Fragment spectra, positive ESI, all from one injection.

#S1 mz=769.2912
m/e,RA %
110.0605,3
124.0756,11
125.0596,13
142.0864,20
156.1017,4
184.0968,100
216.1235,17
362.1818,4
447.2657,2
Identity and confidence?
Not annotated. Observed at 155 s.

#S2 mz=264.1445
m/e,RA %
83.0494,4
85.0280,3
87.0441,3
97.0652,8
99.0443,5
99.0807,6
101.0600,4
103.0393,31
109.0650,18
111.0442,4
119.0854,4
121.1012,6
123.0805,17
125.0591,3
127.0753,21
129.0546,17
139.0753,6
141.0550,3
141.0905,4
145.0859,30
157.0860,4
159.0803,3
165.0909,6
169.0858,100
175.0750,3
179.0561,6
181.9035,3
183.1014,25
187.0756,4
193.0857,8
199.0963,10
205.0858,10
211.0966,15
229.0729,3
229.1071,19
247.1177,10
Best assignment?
Composition C11H22NO6+; not identified further. Estimated probability 0.99. Observed at 156 s.
Fragment ions: 97.0652 C6H9O+ (C5H13NO5 lost); 99.0443 C5H7O2+ (C6H15NO4 lost); 99.0807 C6H11O+ (C5H11NO5 lost); 101.0600 C5H9O2+ (C6H13NO4 lost); 103.0393 C4H7O3+ (C7H15NO3 lost); 109.0650 C7H9O+ (C4H13NO5 lost); 111.0442 C6H7O2+ (C5H15NO4 lost); 119.0854 C9H11+ (C2H11NO6 lost); 121.1012 C9H13+ (C2H9NO6 lost); 127.0753 C7H11O2+ (C4H11NO4 lost); 129.0546 C6H9O3+ (C5H13NO3 lost); 139.0753 C8H11O2+ (C3H11NO4 lost); 145.0859 C7H13O3+ (C4H9NO3 lost); 157.0860 C8H13O3+ (C3H9NO3 lost); 165.0909 C10H13O2+ (CH9NO4 lost); 169.0858 C9H13O3+ (C2H9NO3 lost); 183.1014 C10H15O3+ (CH7NO3 lost); 193.0857 C11H13O3+ (H9NO3 lost); 199.0963 C10H15O4+ (CH7NO2 lost); 211.0966 C11H15O4+ (2 H2O + NH3 lost); 229.1071 C11H17O5+ (H2O + NH3 lost); 247.1177 C11H19O6+ (NH3 lost)

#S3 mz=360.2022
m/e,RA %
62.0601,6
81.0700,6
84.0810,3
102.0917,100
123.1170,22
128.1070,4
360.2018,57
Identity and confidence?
Composition C17H30NO7+; not identified further. Estimated probability 0.97. Observed at 157 s.
Fragment ions: 62.0601 C2H8NO+; 81.0700 C6H9+; 102.0917 C5H12NO+; 123.1170 C9H15+; 128.1070 C7H14NO+; 360.2018 C17H30NO7+ (precursor)

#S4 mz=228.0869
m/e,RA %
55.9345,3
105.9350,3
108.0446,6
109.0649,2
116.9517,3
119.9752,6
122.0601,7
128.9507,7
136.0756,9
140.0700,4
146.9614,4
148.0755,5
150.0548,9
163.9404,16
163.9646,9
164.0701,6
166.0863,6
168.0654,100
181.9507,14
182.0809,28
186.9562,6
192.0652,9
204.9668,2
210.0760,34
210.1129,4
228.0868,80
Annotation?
C10H14NO5+; most likely C10H13NO5 as [M+H]+. No structure assigned. Estimated probability 0.91. Observed at 157 s.
Candidates for C10H13NO5 [M+H]+, with the chance of each: O=C(O)CCc1c[nH]c(CO)c1CC(=O)O: 0.07; 2-[(3-oxocyclohexen-1-yl)amino]butanedioic acid, O=C(O)CC(NC1=CC(=O)CCC1)C(=O)O: 0.04; something else: 0.89
Fragment ions: 108.0446 C6H6NO+ (C4H8O4 lost); 122.0601 C7H8NO+ (C3H6O4 lost); 136.0756 C8H10NO+ (C2H4O4 lost); 140.0700 C7H10NO2+ (C3H4O3 lost); 148.0755 C9H10NO+ (CH4O4 lost); 150.0548 C8H8NO2+ (C2H6O3 lost); 164.0701 C9H10NO2+ (CH2O2 + H2O lost); 166.0863 C9H12NO2+ (CH2O3 lost); 168.0654 C8H10NO3+ (C2H4O2 lost); 182.0809 C9H12NO3+ (CH2O2 lost); 192.0652 C10H10NO3+ (2 H2O lost); 210.0760 C10H12NO4+ (H2O lost); 228.0868 C10H14NO5+ (precursor)

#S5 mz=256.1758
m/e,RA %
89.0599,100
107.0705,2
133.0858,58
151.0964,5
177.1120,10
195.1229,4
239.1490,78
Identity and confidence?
Best structure, with high confidence: pentaethylene glycol, OCCOCCOCCOCCOCCO (C10H22O6, [M+NH4]+). Class: Organooxygen compounds. Estimated probability 0.91. Observed at 159 s.
Candidates for C10H22O6 [M+NH4]+, with the chance of each: pentaethylene glycol, OCCOCCOCCOCCOCCO: 0.91; something else: 0.09
Fragment ions: 89.0599 C4H9O2+ (C6H17NO4 lost); 133.0858 C6H13O3+ (C4H13NO3 lost); 151.0964 C6H15O4+ (C4H11NO2 lost); 177.1120 C8H17O4+ (C2H9NO2 lost); 239.1490 C10H23O6+ (NH3 lost)

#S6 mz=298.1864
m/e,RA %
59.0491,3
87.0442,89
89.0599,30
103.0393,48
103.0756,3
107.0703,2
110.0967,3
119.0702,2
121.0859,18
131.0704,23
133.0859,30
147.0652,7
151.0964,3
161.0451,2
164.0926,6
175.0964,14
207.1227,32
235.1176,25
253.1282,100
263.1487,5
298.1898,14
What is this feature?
C12H28NO7+; most likely C12H24O7 as [M+NH4]+. No structure assigned. Class: Carboxylic acids and derivatives. Estimated probability 0.96. Observed at 159 s.
Candidates for C12H24O7 [M+NH4]+, with the chance of each: CCOC(=O)COCCOCCOCCOCCO: 0.48; something else: 0.52
Fragment ions: 87.0442 C4H7O2+; 89.0599 C4H9O2+; 103.0393 C4H7O3+ (C8H21NO4 lost); 121.0859 C5H13O3+ (C7H15NO4 lost); 131.0704 C6H11O3+ (C6H17NO4 lost); 133.0859 C6H13O3+ (C6H15NO4 lost); 147.0652 C6H11O4+ (C6H17NO3 lost); 164.0926 C6H14NO4+ (C6H14O3 lost); 207.1227 C9H19O5+ (C3H9NO2 lost); 235.1176 C10H19O6+ (C2H9NO lost); 253.1282 C10H21O7+ (C2H7N lost); 263.1487 C12H23O6+ (H2O + NH3 lost)

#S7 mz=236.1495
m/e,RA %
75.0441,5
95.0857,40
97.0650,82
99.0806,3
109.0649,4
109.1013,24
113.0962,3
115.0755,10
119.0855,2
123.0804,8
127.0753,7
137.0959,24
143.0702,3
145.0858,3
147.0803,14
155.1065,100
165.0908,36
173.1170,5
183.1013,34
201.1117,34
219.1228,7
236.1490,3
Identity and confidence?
C10H22NO5+; most likely C10H18O5 as [M+NH4]+. No structure assigned. Estimated probability 0.99. Observed at 159 s.
Fragment ions: 75.0441 C3H7O2+ (C7H15NO3 lost); 95.0857 C7H11+ (C3H11NO5 lost); 97.0650 C6H9O+ (C4H13NO4 lost); 109.1013 C8H13+ (C2H9NO5 lost); 115.0755 C6H11O2+ (C4H11NO3 lost); 127.0753 C7H11O2+ (C3H11NO3 lost); 137.0959 C9H13O+ (CH9NO4 lost); 147.0803 C10H11O+ (H11NO4 lost); 155.1065 C9H15O2+ (CH7NO3 lost); 165.0908 C10H13O2+ (H9NO3 lost); 173.1170 C9H17O3+ (CH5NO2 lost); 183.1013 C10H15O3+ (2 H2O + NH3 lost); 201.1117 C10H17O4+ (H2O + NH3 lost); 219.1228 C10H19O5+ (NH3 lost); 236.1490 C10H22NO5+ (precursor)

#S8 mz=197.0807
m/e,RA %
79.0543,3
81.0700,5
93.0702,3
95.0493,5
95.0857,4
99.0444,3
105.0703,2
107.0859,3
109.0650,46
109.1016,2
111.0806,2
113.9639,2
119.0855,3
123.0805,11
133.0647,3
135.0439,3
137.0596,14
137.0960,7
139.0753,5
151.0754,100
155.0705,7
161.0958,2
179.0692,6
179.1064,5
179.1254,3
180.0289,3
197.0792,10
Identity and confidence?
Composition C10H13O4+; not identified further. Estimated probability 1.00. Observed at 160 s.
Fragment ions: 81.0700 C6H9+ (C4H4O4 lost); 95.0493 C6H7O+ (C4H6O3 lost); 109.0650 C7H9O+ (C3H4O3 lost); 137.0596 C8H9O2+ (C2H4O2 lost); 139.0753 C8H11O2+ (C2H2O2 lost); 151.0754 C9H11O2+ (CH2O2 lost); 155.0705 C8H11O3+ (C2H2O lost); 197.0792 C10H13O4+ (precursor)

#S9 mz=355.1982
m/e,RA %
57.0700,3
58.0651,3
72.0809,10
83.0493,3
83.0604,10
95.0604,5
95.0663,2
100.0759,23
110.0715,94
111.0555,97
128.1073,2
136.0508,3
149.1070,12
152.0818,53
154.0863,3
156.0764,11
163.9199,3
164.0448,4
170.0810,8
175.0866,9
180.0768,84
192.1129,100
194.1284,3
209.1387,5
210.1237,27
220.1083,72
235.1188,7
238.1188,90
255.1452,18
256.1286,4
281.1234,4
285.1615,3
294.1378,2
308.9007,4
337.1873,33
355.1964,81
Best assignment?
C16H27N4O5+; most likely C16H26N4O5 as [M+H]+. No structure assigned. Class: Carboxylic acids and derivatives. Estimated probability 1.00. Observed at 162 s.
Candidates for C16H26N4O5 [M+H]+, with the chance of each: CCC(O)CC(=O)NC(Cc1cnc[nH]1)C(=O)NC(C(=O)O)C(C)C (in silico): 0.16; something else: 0.84
Fragment ions: 72.0809 C4H10N+; 83.0604 C4H7N2+; 95.0604 C5H7N2+; 100.0759 C5H10NO+; 110.0715 C5H8N3+; 111.0555 C5H7N2O+; 149.1070 C9H13N2+; 152.0818 C7H10N3O+; 156.0764 C6H10N3O2+ (C10H17NO3 lost); 164.0448 C7H6N3O2+ (C9H21NO3 lost); 170.0810 C8H12NO3+ (C8H15N3O2 lost); 175.0866 C10H11N2O+ (C6H16N2O4 lost); 180.0768 C8H10N3O2+ (C8H17NO3 lost); 192.1129 C10H14N3O+ (C6H13NO4 lost); 210.1237 C10H16N3O2+ (C6H11NO3 lost); 220.1083 C11H14N3O2+ (C5H13NO3 lost); 235.1188 C11H15N4O2+ (C5H12O3 lost); 238.1188 C11H16N3O3+ (C5H11NO2 lost); 255.1452 C11H19N4O3+ (C5H8O2 lost); 256.1286 C11H18N3O4+ (C5H9NO lost); 281.1234 C12H17N4O4+ (C4H10O lost); 337.1873 C16H25N4O4+ (H2O lost); 355.1964 C16H27N4O5+ (precursor)

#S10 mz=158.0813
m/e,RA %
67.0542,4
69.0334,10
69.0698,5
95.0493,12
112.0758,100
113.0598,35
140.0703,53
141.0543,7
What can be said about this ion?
Composition C7H12NO3+; not identified further. Estimated probability 1.00. Observed at 164 s.
Fragment ions: 67.0542 C5H7+ (C2H5NO3 lost); 69.0334 C4H5O+ (C3H7NO2 lost); 69.0698 C5H9+ (C2H3NO3 lost); 95.0493 C6H7O+ (CH5NO2 lost); 112.0758 C6H10NO+ (CH2O2 lost); 113.0598 C6H9O2+ (CH3NO lost); 140.0703 C7H10NO2+ (H2O lost); 141.0543 C7H9O3+ (NH3 lost)

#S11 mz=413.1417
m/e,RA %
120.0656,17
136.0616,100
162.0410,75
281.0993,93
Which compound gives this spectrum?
N6-Threonylcarbamoyladenosine, C15H20N6O8, [M+H]+, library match (level 2). SMILES CC(O)C(NC(=O)Nc1ncnc2c1ncn2C1OC(CO)C(O)C1O)C(=O)O. Class: Purine nucleosides. Observed at 164 s.
Fragment ions: 120.0656 C4H10NO3+; 136.0616 C5H6N5+ protonated adenine; 162.0410 C6H4N5O+; 281.0993 C10H13N6O4+ (C5H8O4 lost)

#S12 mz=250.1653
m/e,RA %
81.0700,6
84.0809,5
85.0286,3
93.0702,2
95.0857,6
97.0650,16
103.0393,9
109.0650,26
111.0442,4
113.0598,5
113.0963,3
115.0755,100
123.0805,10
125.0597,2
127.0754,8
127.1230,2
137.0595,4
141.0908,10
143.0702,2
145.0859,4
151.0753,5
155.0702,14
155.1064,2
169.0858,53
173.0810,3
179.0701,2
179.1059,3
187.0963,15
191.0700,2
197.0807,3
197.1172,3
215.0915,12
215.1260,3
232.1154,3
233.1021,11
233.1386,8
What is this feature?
Tentative composition C11H24NO5+. Estimated probability 0.89. Observed at 165 s.
Fragment ions: 81.0700 C6H9+ (C5H15NO5 lost); 95.0857 C7H11+ (C4H13NO5 lost); 97.0650 C6H9O+ (C5H15NO4 lost); 103.0393 C4H7O3+ (C7H17NO2 lost); 109.0650 C7H9O+ (C4H15NO4 lost); 113.0598 C6H9O2+ (C5H15NO3 lost); 115.0755 C6H11O2+ (C5H13NO3 lost); 127.0754 C7H11O2+ (C4H13NO3 lost); 137.0595 C8H9O2+ (C3H15NO3 lost); 141.0908 C8H13O2+ (C3H11NO3 lost); 151.0753 C9H11O2+ (C2H13NO3 lost); 155.0702 C8H11O3+ (C3H13NO2 lost); 169.0858 C9H13O3+ (C2H11NO2 lost); 187.0963 C9H15O4+ (C2H9NO lost); 233.1386 C11H21O5+ (NH3 lost)

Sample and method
Species named by the depositors: Cyanobacteria
MS platform: Q Exactive
Preparation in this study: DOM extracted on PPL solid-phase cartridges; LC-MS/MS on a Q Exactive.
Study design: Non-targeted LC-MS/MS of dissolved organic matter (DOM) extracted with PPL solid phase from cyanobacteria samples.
Material: dissolved organic matter PPL extract
Extract: PPL solid phase extraction
Title: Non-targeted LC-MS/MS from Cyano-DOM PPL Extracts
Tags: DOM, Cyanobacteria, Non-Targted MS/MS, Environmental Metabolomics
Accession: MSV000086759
